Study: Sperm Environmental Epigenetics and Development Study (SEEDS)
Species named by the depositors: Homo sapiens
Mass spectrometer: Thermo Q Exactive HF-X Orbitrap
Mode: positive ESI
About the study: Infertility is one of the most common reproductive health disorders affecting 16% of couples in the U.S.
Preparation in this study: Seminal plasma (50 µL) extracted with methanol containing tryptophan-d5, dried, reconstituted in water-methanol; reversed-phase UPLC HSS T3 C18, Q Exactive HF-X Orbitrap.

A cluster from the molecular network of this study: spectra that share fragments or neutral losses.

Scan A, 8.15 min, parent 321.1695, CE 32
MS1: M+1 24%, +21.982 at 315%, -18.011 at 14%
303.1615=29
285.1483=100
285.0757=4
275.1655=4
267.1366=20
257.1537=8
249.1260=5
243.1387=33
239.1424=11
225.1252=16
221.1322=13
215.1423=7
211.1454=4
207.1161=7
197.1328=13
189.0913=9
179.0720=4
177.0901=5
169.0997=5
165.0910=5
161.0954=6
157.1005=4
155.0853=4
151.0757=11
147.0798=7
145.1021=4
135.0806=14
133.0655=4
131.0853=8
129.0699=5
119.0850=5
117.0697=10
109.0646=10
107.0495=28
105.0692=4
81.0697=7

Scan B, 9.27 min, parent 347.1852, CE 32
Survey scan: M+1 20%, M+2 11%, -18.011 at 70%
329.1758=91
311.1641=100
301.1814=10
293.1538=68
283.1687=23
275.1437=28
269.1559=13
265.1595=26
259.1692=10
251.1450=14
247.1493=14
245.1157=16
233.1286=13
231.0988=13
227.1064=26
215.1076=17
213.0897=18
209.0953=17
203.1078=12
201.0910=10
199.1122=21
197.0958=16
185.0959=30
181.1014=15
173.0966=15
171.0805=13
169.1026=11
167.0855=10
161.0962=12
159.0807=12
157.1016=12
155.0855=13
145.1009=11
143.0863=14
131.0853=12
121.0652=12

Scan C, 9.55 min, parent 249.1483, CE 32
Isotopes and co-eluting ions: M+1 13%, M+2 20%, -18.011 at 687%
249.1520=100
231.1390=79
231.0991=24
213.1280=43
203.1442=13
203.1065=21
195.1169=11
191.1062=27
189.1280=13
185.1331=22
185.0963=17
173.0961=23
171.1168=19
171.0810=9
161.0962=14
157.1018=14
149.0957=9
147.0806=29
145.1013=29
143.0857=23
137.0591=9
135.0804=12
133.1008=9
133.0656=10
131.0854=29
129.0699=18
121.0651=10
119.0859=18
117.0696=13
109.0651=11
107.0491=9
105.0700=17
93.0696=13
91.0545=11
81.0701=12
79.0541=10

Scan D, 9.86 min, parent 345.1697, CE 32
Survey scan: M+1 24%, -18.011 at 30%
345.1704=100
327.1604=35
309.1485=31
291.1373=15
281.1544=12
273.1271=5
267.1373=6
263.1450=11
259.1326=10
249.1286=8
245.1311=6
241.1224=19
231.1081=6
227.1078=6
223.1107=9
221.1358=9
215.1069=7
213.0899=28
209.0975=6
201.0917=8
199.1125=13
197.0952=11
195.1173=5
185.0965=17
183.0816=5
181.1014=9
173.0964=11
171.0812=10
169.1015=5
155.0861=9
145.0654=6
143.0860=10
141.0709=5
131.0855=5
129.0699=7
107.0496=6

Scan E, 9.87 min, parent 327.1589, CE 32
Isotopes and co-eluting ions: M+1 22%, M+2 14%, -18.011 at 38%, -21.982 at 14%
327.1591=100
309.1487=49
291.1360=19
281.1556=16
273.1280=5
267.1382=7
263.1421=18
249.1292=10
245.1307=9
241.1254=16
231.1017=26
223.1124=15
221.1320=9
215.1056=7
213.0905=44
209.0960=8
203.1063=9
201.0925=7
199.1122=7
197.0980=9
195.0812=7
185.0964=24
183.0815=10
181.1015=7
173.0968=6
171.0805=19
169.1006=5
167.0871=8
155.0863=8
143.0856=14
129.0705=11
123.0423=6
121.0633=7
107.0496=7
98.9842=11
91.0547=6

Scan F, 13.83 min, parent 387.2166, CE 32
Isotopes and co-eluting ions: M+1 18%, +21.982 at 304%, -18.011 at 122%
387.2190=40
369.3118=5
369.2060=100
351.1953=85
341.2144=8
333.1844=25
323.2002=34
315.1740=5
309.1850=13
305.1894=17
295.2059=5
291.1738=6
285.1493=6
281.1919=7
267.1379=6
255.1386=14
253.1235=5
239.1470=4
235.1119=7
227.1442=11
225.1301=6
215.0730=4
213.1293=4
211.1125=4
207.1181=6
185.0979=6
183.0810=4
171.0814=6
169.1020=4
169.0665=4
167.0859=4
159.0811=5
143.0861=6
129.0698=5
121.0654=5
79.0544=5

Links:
E = C +C5H2O (78.0106)
D = E +H2O (18.0108)
B = D +H2 (2.0156)
F = B +C3H4 (40.0314)
B = A +C2H2 (26.0157)

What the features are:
C: [M+H]+ of parthenolide (C15H20O3); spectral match. C=C1C(=O)OC2C1CCC(C)=CCCC1(C)OC21 Alternative with the same formula: Damsin (C=C1C(=O)OC2C1CCC(C)C1CCC(=O)C12C).
E: Peaks explained: 309.1487 C20H21O3+, 231.1017 C14H15O3+, 223.1124 C16H15O+, 213.0905 C14H13O2+, 185.0964 C13H13O+, 171.0805 C12H11O+. The ion is C20H23O4+. (p = 1.00)
D: The ion is C20H25O5+.
B: The ion is C20H27O5+.
F: Fragment formulas: 369.2060 C23H29O4+, 351.1953 C23H27O3+, 323.2002 C22H27O2+. The ion is C23H31O5+. (p = 1.00)
A: The ion is C18H25O5+.
